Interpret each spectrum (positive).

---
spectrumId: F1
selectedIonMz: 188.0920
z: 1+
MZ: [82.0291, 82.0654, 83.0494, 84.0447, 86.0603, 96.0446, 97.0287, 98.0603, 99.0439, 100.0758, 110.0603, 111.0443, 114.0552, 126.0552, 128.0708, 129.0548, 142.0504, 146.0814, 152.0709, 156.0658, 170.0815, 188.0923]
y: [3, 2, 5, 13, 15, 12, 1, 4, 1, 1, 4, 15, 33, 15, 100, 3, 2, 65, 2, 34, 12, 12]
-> Composition C8H14NO4+; not identified further. Likely class: Organooxygen compounds. Elutes at 1.6 min.

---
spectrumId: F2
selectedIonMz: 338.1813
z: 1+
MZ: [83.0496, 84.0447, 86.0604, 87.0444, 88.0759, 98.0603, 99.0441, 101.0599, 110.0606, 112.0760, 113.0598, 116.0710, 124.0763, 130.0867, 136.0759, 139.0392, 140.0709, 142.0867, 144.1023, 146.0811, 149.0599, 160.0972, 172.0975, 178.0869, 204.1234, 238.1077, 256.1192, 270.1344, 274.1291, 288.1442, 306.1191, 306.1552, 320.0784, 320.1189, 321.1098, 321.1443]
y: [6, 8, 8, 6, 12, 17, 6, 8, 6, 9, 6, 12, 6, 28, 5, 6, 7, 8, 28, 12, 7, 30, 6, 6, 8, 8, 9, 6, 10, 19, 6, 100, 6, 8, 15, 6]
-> C14H28NO8+; most likely C14H27NO8 as [M+H]+. No structure assigned. Likely class: Organooxygen compounds. Elutes at 1.6 min.

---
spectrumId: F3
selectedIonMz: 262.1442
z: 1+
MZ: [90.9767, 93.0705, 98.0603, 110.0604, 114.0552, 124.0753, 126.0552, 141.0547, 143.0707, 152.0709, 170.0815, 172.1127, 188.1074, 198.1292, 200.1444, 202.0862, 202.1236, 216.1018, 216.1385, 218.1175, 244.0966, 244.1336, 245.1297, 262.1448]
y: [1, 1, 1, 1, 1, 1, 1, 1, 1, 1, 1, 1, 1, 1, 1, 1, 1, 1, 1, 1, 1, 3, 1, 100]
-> Composition C15H20NO3+; not identified further. Elutes at 1.6 min.
Chance of each structure for C15H19NO3 [M+H]+: O=C1CC2C(=CO1)CCN1C(=O)CC3CCCCC321: 0.30 | CC1=C2CC34OC3(C)CC3NC34C(C)CC2OC1=O: 0.09 | O=C1C=C2CCN3C(=O)CC4CCCCC43C2CO1: 0.06 | O=C1CC2=C(CCN3CC=C4CCC(O)CC423)CO1 (in silico): 0.03 | something else: 0.52

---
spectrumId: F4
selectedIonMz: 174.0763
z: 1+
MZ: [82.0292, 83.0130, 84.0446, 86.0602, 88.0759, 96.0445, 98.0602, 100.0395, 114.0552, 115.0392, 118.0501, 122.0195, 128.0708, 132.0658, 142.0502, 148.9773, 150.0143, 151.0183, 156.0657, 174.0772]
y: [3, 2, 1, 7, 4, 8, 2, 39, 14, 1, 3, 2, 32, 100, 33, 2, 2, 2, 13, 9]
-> C7H12NO4+; most likely C7H11NO4 as [M+H]+. No structure assigned. Elutes at 1.6 min.

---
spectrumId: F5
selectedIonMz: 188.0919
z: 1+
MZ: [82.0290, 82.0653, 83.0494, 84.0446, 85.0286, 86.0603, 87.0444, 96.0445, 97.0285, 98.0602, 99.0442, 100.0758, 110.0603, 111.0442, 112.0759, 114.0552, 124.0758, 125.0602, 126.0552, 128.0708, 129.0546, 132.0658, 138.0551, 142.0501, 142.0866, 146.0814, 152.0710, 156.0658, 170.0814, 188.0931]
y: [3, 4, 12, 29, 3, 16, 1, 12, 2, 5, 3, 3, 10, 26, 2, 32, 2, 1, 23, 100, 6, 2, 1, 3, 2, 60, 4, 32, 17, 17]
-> Composition C8H14NO4+; not identified further. Likely class: Organooxygen compounds. Elutes at 1.7 min.

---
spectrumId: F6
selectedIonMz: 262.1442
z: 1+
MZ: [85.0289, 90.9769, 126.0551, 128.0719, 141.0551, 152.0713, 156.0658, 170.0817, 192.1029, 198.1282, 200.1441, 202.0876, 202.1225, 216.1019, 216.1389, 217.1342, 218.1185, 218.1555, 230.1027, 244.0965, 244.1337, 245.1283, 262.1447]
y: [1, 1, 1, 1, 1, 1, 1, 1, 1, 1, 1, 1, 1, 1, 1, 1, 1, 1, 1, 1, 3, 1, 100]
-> Composition C15H20NO3+; not identified further. Elutes at 1.7 min.

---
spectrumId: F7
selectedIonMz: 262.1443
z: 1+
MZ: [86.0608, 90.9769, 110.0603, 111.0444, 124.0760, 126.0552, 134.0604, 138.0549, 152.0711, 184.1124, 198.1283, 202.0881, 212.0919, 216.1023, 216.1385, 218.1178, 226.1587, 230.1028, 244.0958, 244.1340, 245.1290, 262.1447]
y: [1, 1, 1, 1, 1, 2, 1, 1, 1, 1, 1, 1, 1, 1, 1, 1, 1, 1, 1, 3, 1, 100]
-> Composition C15H20NO3+; not identified further. Elutes at 1.8 min.

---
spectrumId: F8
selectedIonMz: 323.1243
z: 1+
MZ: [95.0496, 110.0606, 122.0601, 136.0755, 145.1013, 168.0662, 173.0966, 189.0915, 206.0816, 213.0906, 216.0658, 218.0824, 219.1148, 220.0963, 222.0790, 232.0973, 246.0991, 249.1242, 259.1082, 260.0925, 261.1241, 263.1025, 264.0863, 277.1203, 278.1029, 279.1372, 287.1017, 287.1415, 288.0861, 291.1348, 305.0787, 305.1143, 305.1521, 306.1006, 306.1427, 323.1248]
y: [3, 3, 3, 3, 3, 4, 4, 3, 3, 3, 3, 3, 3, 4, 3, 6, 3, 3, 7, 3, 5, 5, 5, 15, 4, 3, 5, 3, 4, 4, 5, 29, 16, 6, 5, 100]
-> Composition C15H19N2O6+; not identified further. Elutes at 1.8 min.

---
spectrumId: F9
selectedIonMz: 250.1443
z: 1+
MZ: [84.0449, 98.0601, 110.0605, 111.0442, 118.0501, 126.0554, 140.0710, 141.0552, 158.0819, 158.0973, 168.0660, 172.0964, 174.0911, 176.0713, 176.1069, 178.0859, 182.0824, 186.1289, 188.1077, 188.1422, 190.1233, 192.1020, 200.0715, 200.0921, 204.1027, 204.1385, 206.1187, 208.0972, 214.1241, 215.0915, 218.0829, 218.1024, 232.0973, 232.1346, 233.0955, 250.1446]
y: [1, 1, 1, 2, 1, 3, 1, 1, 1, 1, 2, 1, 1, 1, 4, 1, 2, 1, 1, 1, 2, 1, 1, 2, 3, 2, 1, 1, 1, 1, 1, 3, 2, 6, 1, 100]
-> Composition C14H20NO3+; not identified further. Elutes at 1.8 min.

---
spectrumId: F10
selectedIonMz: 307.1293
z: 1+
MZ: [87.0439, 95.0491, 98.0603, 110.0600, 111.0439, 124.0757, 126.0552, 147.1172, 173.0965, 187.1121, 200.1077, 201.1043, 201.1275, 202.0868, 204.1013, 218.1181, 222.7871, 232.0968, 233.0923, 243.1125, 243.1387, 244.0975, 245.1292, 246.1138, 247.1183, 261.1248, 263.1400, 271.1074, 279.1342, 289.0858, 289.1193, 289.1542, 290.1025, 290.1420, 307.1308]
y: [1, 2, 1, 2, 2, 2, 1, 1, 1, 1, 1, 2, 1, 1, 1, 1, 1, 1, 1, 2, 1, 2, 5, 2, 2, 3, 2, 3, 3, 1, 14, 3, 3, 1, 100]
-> Composition C15H19N2O5+; not identified further. Elutes at 1.9 min.

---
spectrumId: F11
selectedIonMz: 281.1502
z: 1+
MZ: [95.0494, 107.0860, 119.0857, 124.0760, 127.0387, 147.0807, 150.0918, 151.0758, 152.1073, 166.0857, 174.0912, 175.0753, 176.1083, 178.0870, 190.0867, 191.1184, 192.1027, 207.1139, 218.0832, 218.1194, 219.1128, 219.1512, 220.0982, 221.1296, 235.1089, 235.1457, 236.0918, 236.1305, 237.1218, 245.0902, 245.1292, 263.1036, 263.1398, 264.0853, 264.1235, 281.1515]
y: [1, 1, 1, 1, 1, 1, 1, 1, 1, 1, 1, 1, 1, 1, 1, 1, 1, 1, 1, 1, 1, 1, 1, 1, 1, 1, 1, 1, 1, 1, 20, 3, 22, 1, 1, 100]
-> Composition C14H21N2O4+; not identified further. Elutes at 1.9 min.
Chance of each structure for C14H20N2O4 [M+H]+: NCCCC(NC(Cc1ccccc1)C(=O)O)C(=O)O: 0.16 | 2,5-bis(propylamino)terephthalic acid, CCCNc1cc(C(=O)O)c(NCCC)cc1C(=O)O: 0.09 | something else: 0.75

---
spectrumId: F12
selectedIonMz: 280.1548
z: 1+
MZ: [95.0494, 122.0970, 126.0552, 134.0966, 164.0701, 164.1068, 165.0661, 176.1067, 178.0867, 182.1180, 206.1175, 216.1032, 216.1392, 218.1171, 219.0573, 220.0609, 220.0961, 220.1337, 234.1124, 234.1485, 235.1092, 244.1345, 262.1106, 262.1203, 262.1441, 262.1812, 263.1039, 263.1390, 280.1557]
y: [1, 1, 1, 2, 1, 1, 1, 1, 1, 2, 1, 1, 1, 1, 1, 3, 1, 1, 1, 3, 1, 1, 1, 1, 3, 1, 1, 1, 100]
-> Composition C15H22NO4+; not identified further. Elutes at 1.9 min.

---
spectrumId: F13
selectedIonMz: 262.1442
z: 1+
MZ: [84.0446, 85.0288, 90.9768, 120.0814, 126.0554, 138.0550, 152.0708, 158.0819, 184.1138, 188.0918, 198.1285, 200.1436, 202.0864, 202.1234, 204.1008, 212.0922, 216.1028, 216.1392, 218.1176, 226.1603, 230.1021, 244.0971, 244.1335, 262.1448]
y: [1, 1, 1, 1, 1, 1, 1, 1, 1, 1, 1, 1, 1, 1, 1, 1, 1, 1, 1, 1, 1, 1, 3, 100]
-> Composition C15H20NO3+; not identified further. Elutes at 1.9 min.

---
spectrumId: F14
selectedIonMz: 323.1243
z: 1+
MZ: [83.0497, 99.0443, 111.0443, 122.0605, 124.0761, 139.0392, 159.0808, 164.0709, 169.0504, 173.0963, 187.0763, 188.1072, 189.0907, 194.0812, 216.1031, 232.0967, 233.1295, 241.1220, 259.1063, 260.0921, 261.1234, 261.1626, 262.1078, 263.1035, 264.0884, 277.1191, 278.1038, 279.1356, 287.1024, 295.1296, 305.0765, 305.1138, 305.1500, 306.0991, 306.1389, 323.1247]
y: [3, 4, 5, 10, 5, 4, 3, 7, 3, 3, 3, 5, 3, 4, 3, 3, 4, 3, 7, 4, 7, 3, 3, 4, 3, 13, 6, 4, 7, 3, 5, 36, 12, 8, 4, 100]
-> Composition C15H19N2O6+; not identified further. Elutes at 1.9 min.

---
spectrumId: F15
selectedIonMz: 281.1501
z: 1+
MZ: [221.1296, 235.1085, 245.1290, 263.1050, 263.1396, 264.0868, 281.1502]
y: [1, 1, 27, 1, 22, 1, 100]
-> Composition C14H21N2O4+; not identified further. Elutes at 2.0 min.
Chance of each structure for C14H20N2O4 [M+H]+: NCCCC(NC(Cc1ccccc1)C(=O)O)C(=O)O: 0.16 | 2,5-bis(propylamino)terephthalic acid, CCCNc1cc(C(=O)O)c(NCCC)cc1C(=O)O: 0.09 | something else: 0.75

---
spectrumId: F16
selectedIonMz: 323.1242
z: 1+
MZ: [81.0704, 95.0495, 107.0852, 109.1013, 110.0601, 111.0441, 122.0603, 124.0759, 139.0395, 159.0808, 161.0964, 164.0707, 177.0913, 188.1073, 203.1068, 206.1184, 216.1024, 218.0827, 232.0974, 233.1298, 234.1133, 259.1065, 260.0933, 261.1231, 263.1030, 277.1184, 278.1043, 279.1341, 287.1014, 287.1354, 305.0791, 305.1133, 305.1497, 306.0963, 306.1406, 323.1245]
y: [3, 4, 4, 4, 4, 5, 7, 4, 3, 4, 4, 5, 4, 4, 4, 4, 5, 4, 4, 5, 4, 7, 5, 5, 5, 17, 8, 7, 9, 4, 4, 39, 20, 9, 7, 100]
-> Composition C15H19N2O6+; not identified further. Elutes at 2.1 min.

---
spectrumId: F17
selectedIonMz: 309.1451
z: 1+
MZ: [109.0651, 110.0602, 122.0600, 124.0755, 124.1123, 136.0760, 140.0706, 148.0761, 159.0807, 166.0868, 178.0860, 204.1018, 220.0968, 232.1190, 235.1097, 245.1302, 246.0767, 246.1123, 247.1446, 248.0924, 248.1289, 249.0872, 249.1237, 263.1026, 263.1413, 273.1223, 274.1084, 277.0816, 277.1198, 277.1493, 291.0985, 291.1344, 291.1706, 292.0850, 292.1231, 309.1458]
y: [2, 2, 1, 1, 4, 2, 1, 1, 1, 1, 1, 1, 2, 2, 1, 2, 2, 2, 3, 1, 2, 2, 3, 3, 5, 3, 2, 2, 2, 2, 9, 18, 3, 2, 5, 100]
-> Composition C15H21N2O5+; not identified further. Elutes at 2.1 min.

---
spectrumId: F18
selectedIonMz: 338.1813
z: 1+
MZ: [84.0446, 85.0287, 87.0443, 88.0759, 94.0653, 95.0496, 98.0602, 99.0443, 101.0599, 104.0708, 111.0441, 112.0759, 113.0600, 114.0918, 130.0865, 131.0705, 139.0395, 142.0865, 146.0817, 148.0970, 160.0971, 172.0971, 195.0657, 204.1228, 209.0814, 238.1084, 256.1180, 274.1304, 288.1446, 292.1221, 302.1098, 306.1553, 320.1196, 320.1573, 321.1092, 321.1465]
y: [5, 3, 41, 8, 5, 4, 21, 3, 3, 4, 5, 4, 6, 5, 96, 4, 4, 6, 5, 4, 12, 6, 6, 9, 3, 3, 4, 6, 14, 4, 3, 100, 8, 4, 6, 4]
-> C14H28NO8+; most likely C14H27NO8 as [M+H]+. No structure assigned. Likely class: Organooxygen compounds. Elutes at 2.1 min.

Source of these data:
Source given for the study: environmental samples
Mass spectrometer: Q Exactive
Extract: solid phase extraction (PPL), methanol
Material: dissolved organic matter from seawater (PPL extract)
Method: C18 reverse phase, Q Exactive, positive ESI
Data set: Lab ETNP 2017 and 2018
Accession: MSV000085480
